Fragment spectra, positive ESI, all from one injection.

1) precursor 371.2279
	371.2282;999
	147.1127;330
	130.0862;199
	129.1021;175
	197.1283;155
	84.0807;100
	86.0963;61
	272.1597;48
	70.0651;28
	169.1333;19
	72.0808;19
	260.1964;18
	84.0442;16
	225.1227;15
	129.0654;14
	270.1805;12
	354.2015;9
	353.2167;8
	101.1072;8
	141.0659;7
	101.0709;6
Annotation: Level 3: related to the [M+H]+ ion of PyroGlu-Pro-Lys, NCCCCC(NC(=O)C1CCCN1C(=O)C1CCC(=O)N1)C(=O)O, with +CH4 (+16.0313 Da). (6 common, 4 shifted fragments) Ion C17H31N4O5+, neutral C17H30N4O5. Treat the relationship as a lead only. Observed at 468 s.
Peaks: 371.2282 C17H31N4O5+ (precursor); 353.2167 C17H29N4O4+ (loss of H2O); 260.1964 C12H26N3O3+; 225.1227 C11H17N2O3+; 197.1283 C10H17N2O2+; 147.1127 C6H15N2O2+; 130.0862 C6H12NO2+; 129.1021 C6H13N2O+; 101.1072 C5H13N2+; 86.0963 C5H12N+; 84.0807 C5H10N+; 84.0442 C4H6NO+; 70.0651 C4H8N+

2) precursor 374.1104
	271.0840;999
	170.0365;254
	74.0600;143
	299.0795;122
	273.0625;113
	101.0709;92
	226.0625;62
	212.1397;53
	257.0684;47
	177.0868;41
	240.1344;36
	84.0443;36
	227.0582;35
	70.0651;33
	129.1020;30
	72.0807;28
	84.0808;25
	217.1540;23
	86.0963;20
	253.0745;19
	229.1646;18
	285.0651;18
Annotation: C15H21ClN3O6+; most likely C15H20ClN3O6 as [M+H]+. No structure assigned. (p = 0.99). Observed at 470 s.
Peaks: 299.0795 C13H16ClN2O4+ (loss of C2H5NO2); 273.0625 C11H14ClN2O4+; 271.0840 C12H16ClN2O3+; 257.0684 C11H14ClN2O3+; 226.0625 C11H13ClNO2+; 212.1397 C10H18N3O2+; 177.0868 C6H13N2O4+; 170.0365 C8H9ClNO+; 101.0709 C4H9N2O+; 74.0600 C3H8NO+
Chance of each structure for C15H20ClN3O6 [M+H]+: 0.19 CC(O)C(N)C(=O)NC(Cc1ccc(O)c(Cl)c1)C(=O)NCC(=O)O (in silico); 0.03 CC(O)C(NC(=O)C(N)Cc1ccc(O)c(Cl)c1)C(=O)NCC(=O)O (in silico); 0.78 not listed

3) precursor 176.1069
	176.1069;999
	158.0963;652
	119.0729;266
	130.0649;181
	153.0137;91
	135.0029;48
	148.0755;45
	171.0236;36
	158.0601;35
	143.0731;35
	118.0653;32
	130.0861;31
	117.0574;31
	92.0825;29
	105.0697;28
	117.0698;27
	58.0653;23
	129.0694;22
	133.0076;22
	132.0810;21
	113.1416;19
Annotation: Composition C11H14NO+; not identified further. (p = 1.00). Observed at 474 s.
Peaks: 176.1069 C11H14NO+ (precursor); 158.0963 C11H12N+ (loss of H2O); 148.0755 C9H10NO+ (loss of C2H4); 130.0649 C9H8N+ (loss of C2H6O); 119.0729 C8H9N+•; 118.0653 C8H8N+ (loss of C3H6O); 117.0698 C9H9+ (loss of C2H5NO); 105.0697 C8H9+ (loss of C3H5NO)

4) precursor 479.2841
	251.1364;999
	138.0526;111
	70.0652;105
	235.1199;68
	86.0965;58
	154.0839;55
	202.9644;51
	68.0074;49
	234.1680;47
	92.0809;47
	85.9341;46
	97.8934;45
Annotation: Composition C22H40N4NaO6+; not identified further. Class: Carboxylic acids and derivatives. (p = 0.97). Observed at 471 s.
Peaks: 251.1364 C11H20N2NaO3+; 154.0839 C6H13NNaO2+; 138.0526 C5H9NNaO2+; 86.0965 C5H12N+; 70.0652 C4H8N+

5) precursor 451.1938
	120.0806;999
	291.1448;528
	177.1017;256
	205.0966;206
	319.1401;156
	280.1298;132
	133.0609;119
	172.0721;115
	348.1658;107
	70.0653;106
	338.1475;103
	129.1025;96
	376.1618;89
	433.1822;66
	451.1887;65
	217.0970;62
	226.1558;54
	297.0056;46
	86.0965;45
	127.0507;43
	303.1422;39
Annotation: C19H27N6O7+; most likely C19H26N6O7 as [M+H]+. No structure assigned. (p = 0.95). Observed at 476 s.
Peaks: 451.1887 C19H27N6O7+ (precursor); 433.1822 C19H25N6O6+ (loss of H2O); 376.1618 C17H22N5O5+ (loss of C2H5NO2); 348.1658 C16H22N5O4+; 319.1401 C15H19N4O4+; 291.1448 C14H19N4O3+; 217.0970 C12H13N2O2+; 205.0966 C11H13N2O2+; 177.1017 C10H13N2O+; 172.0721 C6H10N3O3+; 133.0609 C4H9N2O3+; 129.1025 C6H13N2O+; 127.0507 C5H7N2O2+; 120.0806 C8H10N+; 86.0965 C5H12N+; 70.0653 C4H8N+
Chance of each structure for C19H26N6O7 [M+H]+: 0.14 NCC(=O)NCC(=O)NCC(=O)NC(Cc1ccccc1)C(=O)NCC(=O)NCC(=O)O; 0.04 NC(Cc1ccccc1)C(=O)NCC(=O)NCC(=O)NCC(=O)NCC(=O)NCC(=O)O; 0.82 not listed

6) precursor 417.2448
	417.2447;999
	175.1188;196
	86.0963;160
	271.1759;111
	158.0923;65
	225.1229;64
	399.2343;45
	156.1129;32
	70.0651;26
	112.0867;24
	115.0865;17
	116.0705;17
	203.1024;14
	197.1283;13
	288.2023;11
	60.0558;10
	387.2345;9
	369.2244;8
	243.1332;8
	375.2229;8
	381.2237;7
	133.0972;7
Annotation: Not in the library, but it fragments like isoleucylarginine (CCC(C)C(N)C(=O)NC(CCCN=C(N)N)C(=O)O) offset by +129.0426 = +C5H7NO3. (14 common, 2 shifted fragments) Likely C17H32N6O6, observed as [M+H]+. The formula is firmer than the structure. Observed at 470 s.
Peaks: 417.2447 C17H33N6O6+ (precursor); 399.2343 C17H31N6O5+ (loss of H2O); 288.2023 C12H26N5O3+; 271.1759 C12H23N4O3+; 175.1188 C6H15N4O2+; 158.0923 C6H12N3O2+; 156.1129 C7H14N3O+; 133.0972 C5H13N2O2+; 116.0705 C5H10NO2+; 115.0865 C5H11N2O+; 112.0867 C5H10N3+; 86.0963 C5H12N+; 70.0651 C4H8N+

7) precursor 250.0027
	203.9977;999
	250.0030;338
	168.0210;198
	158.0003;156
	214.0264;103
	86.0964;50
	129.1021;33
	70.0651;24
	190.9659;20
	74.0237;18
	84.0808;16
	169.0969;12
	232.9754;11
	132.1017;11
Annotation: C9H10Cl2NO3+; most likely C9H9Cl2NO3 as [M+H]+. No structure assigned. Class: Carboxylic acids and derivatives. (p = 0.93). Observed at 472 s.
Peaks: 250.0030 C9H10Cl2NO3+ (precursor); 214.0264 C9H9ClNO3+ (loss of HCl); 203.9977 C8H8Cl2NO+ (loss of CH2O2); 168.0210 C8H7ClNO+ (loss of CH3ClO2); 158.0003 C6H5ClNO2+ (loss of C3H5ClO)
Chance of each structure for C9H9Cl2NO3 [M+H]+: 0.57 NC(Cc1cc(Cl)c(O)c(Cl)c1)C(=O)O; 0.05 2-amino-3-(2,6-dichloro-4-hydroxyphenyl)propanoic acid, NC(Cc1c(Cl)cc(O)cc1Cl)C(=O)O; 0.38 not listed

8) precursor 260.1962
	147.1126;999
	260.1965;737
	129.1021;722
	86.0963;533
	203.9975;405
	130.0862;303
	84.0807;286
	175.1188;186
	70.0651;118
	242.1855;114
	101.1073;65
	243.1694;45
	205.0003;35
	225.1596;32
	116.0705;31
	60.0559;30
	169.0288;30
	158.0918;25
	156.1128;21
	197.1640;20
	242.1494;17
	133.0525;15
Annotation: Composition C12H26N3O3+; not identified further. (p = 1.00). Observed at 468 s.
Peaks: 260.1965 C12H26N3O3+ (precursor); 243.1694 C12H23N2O3+ (loss of NH3); 242.1855 C12H24N3O2+ (loss of H2O); 147.1126 C6H15N2O2+; 130.0862 C6H12NO2+; 129.1021 C6H13N2O+; 101.1073 C5H13N2+; 86.0963 C5H12N+; 84.0807 C5H10N+; 70.0651 C4H8N+

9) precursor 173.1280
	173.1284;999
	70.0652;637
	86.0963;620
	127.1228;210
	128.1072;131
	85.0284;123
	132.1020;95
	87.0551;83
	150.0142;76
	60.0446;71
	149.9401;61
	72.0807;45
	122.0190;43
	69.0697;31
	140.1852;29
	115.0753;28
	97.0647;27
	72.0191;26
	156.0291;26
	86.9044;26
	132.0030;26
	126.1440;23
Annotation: Composition C8H17N2O2+; not identified further. (p = 0.95). Observed at 470 s.
Peaks: 173.1284 C8H17N2O2+ (precursor); 132.1020 C6H14NO2+ (loss of C2H3N); 128.1072 C7H14NO+ (loss of CH3NO); 127.1228 C7H15N2+ (loss of CH2O2); 115.0753 C6H11O2+ (loss of C2H6N2); 97.0647 C6H9O+ (loss of C2H8N2O); 87.0551 C3H7N2O+ (loss of C5H10O); 86.0963 C5H12N+ (loss of C3H5NO2); 85.0284 C4H5O2+ (loss of C4H12N2); 72.0807 C4H10N+; 70.0652 C4H8N+; 69.0697 C5H9+; 60.0446 C2H6NO+

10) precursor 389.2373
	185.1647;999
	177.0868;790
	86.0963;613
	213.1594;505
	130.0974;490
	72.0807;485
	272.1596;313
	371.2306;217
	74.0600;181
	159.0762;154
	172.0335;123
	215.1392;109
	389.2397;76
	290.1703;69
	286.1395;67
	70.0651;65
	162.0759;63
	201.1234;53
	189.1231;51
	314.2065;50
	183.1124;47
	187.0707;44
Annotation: C17H33N4O6+; most likely C17H32N4O6 as [M+H]+. No structure assigned. Class: Polypeptides. (p = 0.95). Observed at 469 s.
Peaks: 389.2397 C17H33N4O6+ (precursor); 314.2065 C15H28N3O4+ (loss of C2H5NO2); 290.1703 C12H24N3O5+ (loss of C5H9NO); 286.1395 C12H20N3O5+; 272.1596 C12H22N3O4+; 215.1392 C10H19N2O3+; 213.1594 C11H21N2O2+; 201.1234 C9H17N2O3+; 189.1231 C8H17N2O3+; 187.0707 C7H11N2O4+; 185.1647 C10H21N2O+; 183.1124 C9H15N2O2+; 177.0868 C6H13N2O4+; 162.0759 C6H12NO4+; 159.0762 C6H11N2O3+; 130.0974 C5H12N3O+; 86.0963 C5H12N+; 74.0600 C3H8NO+; 72.0807 C4H10N+; 70.0651 C4H8N+

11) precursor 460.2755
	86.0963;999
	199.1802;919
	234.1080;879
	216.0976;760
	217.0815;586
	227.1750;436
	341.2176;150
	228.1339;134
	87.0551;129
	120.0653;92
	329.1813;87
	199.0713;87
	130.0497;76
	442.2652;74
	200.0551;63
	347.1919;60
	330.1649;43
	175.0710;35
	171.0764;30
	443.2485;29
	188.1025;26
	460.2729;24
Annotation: C20H38N5O7+; most likely C20H37N5O7 as [M+H]+. No structure assigned. (p = 0.99). Observed at 479 s.
Peaks: 460.2729 C20H38N5O7+ (precursor); 442.2652 C20H36N5O6+ (loss of H2O); 347.1919 C14H27N4O6+; 341.2176 C16H29N4O4+; 330.1649 C14H24N3O6+; 329.1813 C14H25N4O5+; 234.1080 C8H16N3O5+; 228.1339 C10H18N3O3+; 227.1750 C12H23N2O2+; 217.0815 C8H13N2O5+; 216.0976 C8H14N3O4+; 200.0551 C8H10NO5+; 199.1802 C11H23N2O+; 199.0713 C8H11N2O4+; 130.0497 C5H8NO3+; 120.0653 C4H10NO3+; 87.0551 C3H7N2O+; 86.0963 C5H12N+

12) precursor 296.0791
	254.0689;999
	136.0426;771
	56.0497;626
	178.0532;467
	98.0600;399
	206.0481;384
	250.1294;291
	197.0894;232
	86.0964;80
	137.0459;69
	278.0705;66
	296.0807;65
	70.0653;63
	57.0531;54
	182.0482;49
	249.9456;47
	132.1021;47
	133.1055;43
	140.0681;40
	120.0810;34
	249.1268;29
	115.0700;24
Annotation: Tentative composition C10H18NO7S+. (p = 0.51). Observed at 478 s.
Peaks: 296.0807 C10H18NO7S+ (precursor); 254.0689 C8H16NO6S+ (loss of C2H2O); 206.0481 C7H12NO4S+ (loss of C3H6O3); 182.0482 C5H12NO4S+; 178.0532 C6H12NO3S+; 136.0426 C4H10NO2S+; 132.1021 C6H14NO2+; 98.0600 C5H8NO+; 86.0964 C5H12N+; 70.0653 C4H8N+; 56.0497 C3H6N+

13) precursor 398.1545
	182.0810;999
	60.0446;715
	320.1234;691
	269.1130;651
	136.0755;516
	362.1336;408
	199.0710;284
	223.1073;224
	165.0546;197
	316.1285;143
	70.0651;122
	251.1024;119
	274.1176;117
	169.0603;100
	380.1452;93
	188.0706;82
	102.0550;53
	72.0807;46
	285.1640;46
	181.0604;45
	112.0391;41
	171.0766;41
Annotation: C17H24N3O8+; most likely C17H23N3O8 as [M+H]+. No structure assigned. Class: Polypeptides. (p = 1.00). Observed at 475 s.
Peaks: 380.1452 C17H22N3O7+ (loss of H2O); 362.1336 C17H20N3O6+ (loss of 2 H2O); 320.1234 C15H18N3O5+ (loss of C2H6O3); 316.1285 C16H18N3O4+ (loss of CH6O4); 274.1176 C14H16N3O3+; 269.1130 C12H17N2O5+; 251.1024 C12H15N2O4+; 223.1073 C11H15N2O3+; 199.0710 C8H11N2O4+; 188.0706 C11H10NO2+; 182.0810 C9H12NO3+; 181.0604 C8H9N2O3+; 171.0766 C7H11N2O3+; 169.0603 C7H9N2O3+; 165.0546 C9H9O3+; 136.0755 C8H10NO+; 112.0391 C5H6NO2+; 102.0550 C4H8NO2+; 72.0807 C4H10N+; 70.0651 C4H8N+; 60.0446 C2H6NO+
Chance of each structure for C17H23N3O8 [M+H]+: 0.11 CC(=O)NC(CO)C(=O)NC(CO)C(=O)NC(Cc1ccc(O)cc1)C(=O)O (in silico); 0.07 Glu-Ser-Tyr, NC(CCC(=O)O)C(=O)NC(CO)C(=O)NC(Cc1ccc(O)cc1)C(=O)O; 0.82 not listed

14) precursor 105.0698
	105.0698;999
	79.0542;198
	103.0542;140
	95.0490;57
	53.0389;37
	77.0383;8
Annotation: Composition C8H9+; not identified further. May be an in-source fragment. (p = 1.00). Observed at 471 s.
Peaks: 105.0698 C8H9+ (precursor); 79.0542 C6H7+ (loss of C2H2); 77.0383 C6H5+ (loss of C2H4); 53.0389 C4H5+ (loss of C4H4)

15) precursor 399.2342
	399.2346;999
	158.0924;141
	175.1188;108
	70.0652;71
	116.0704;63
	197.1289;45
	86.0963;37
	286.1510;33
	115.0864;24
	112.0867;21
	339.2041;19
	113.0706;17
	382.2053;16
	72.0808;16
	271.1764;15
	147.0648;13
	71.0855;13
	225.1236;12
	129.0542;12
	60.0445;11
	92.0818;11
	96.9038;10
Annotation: C17H31N6O5+; most likely C17H30N6O5 as [M+H]+. No structure assigned. (p = 0.95). Observed at 480 s.
Peaks: 399.2346 C17H31N6O5+ (precursor); 286.1510 C11H20N5O4+; 271.1764 C12H23N4O3+; 225.1236 C11H17N2O3+; 197.1289 C10H17N2O2+; 175.1188 C6H15N4O2+; 158.0924 C6H12N3O2+; 147.0648 C6H11O4+; 129.0542 C6H9O3+; 116.0704 C5H10NO2+; 115.0864 C5H11N2O+; 113.0706 C5H9N2O+; 112.0867 C5H10N3+; 86.0963 C5H12N+; 72.0808 C4H10N+; 71.0855 C5H11+; 70.0652 C4H8N+; 60.0445 C2H6NO+
Chance of each structure for C17H30N6O5 [M+H]+: 0.45 CC(C)CC(NC(=O)C1CCC(=O)N1)C(=O)NC(CCCN=C(N)N)C(=O)O; 0.12 Pyroglutamylisoleucylarginine, CCC(C)C(NC(=O)C1CCC(=O)N1)C(=O)NC(CCCN=C(N)N)C(=O)O; 0.43 not listed

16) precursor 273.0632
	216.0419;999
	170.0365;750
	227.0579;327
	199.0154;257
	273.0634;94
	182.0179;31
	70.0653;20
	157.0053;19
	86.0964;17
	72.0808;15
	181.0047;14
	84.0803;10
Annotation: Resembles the [M+H]+ spectrum of Gly-Tyr (NCC(O)=NC(Cc1ccc(O)cc1)C(=O)O, m/z 239.1026); the precursor differs by +Cl -H. (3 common, 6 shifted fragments) That gives C11H13ClN2O4 ([M+H]+). Likely change: a chlorinated form. Treat the relationship as a lead only. Observed at 476 s.
Peaks: 273.0634 C11H14ClN2O4+ (precursor); 227.0579 C10H12ClN2O2+ (loss of CH2O2); 216.0419 C9H11ClNO3+ (loss of C2H3NO); 199.0154 C9H8ClO3+ (loss of C2H6N2O); 181.0047 C9H6ClO2+ (loss of C2H8N2O2); 170.0365 C8H9ClNO+; 157.0053 C7H6ClO2+; 86.0964 C5H12N+; 84.0803 C5H10N+; 72.0808 C4H10N+; 70.0653 C4H8N+

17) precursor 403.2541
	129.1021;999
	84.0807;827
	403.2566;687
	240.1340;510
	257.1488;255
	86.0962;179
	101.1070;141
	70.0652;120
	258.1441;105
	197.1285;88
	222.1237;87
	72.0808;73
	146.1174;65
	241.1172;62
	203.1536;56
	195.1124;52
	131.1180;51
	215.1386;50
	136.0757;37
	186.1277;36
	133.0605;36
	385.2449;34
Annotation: C18H35N4O6+; most likely C18H34N4O6 as [M+H]+. No structure assigned. (p = 0.97). Observed at 482 s.
Peaks: 403.2566 C18H35N4O6+ (precursor); 258.1441 C11H20N3O4+; 257.1488 C12H21N2O4+; 241.1172 C11H17N2O4+; 240.1340 C11H18N3O3+; 215.1386 C10H19N2O3+; 203.1536 C13H19N2+; 197.1285 C10H17N2O2+; 195.1124 C10H15N2O2+; 146.1174 C7H16NO2+; 131.1180 C6H15N2O+; 129.1021 C6H13N2O+; 101.1070 C5H13N2+; 86.0962 C5H12N+; 84.0807 C5H10N+; 72.0808 C4H10N+; 70.0652 C4H8N+

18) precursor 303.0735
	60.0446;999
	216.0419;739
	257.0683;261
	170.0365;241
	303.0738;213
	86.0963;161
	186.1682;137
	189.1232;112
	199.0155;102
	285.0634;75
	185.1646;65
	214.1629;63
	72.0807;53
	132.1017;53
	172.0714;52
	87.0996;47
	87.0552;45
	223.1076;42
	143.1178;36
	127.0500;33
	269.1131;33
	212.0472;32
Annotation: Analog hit: Ser-Tyr | NC(CO)C(=O)NC(Cc1ccc(O)cc1)C(=O)O | [M+H]+ | delta +33.9610 | +Cl -H. 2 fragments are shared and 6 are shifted. Formula C12H15ClN2O5, [M+H]+. The link is tentative. Observed at 471 s.
Peaks: 303.0738 C12H16ClN2O5+ (precursor); 285.0634 C12H14ClN2O4+ (loss of H2O); 257.0683 C11H14ClN2O3+ (loss of CH2O2); 223.1076 C11H15N2O3+ (loss of CHClO2); 216.0419 C9H11ClNO3+ (loss of C3H5NO2); 212.0472 C10H11ClNO2+ (loss of C2H5NO3); 199.0155 C9H8ClO3+; 170.0365 C8H9ClNO+; 87.0552 C3H7N2O+; 60.0446 C2H6NO+

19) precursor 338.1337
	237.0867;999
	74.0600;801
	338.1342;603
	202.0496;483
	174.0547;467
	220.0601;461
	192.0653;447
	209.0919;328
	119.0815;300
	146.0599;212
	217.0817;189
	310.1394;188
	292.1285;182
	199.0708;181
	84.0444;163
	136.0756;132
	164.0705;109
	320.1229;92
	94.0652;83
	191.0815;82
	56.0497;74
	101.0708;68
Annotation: C15H20N3O6+; most likely C15H19N3O6 as [M+H]+. No structure assigned. (p = 0.84). Observed at 475 s.
Peaks: 338.1342 C15H20N3O6+ (precursor); 320.1229 C15H18N3O5+ (loss of H2O); 310.1394 C14H20N3O5+ (loss of CO); 292.1285 C14H18N3O4+ (loss of CH2O2); 237.0867 C11H13N2O4+; 220.0601 C11H10NO4+; 217.0817 C8H13N2O5+; 209.0919 C10H13N2O3+; 202.0496 C11H8NO3+; 199.0708 C8H11N2O4+; 192.0653 C10H10NO3+; 191.0815 C10H11N2O2+; 174.0547 C10H8NO2+; 164.0705 C9H10NO2+; 146.0599 C9H8NO+; 136.0756 C8H10NO+; 119.0815 C4H11N2O2+; 101.0708 C4H9N2O+; 94.0652 C6H8N+; 84.0444 C4H6NO+; 74.0600 C3H8NO+; 56.0497 C3H6N+
Chance of each structure for C15H19N3O6 [M+H]+: 0.19 CC(O)C(N)C(=O)NC(CC(=O)c1ccccc1NC=O)C(=O)O (in silico); 0.81 not listed

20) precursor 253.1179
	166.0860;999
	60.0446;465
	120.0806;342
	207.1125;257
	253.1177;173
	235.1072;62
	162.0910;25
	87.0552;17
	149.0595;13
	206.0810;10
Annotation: [M+H]+ of C12H16N2O4. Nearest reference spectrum Ser-phe, NC(CO)C(=O)NC(Cc1ccccc1)C(=O)O; the fit is partial, so an isomer is as likely. Observed at 480 s.
Peaks: 253.1177 C12H17N2O4+ (precursor); 235.1072 C12H15N2O3+ (loss of H2O); 207.1125 C11H15N2O2+ (loss of CH2O2); 166.0860 C9H12NO2+ (loss of C3H5NO2); 162.0910 C10H12NO+ (loss of C2H5NO3); 149.0595 C9H9O2+; 120.0806 C8H10N+; 87.0552 C3H7N2O+; 60.0446 C2H6NO+

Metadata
Sample origin: Homo sapiens
Material: vaginal fluid
Method: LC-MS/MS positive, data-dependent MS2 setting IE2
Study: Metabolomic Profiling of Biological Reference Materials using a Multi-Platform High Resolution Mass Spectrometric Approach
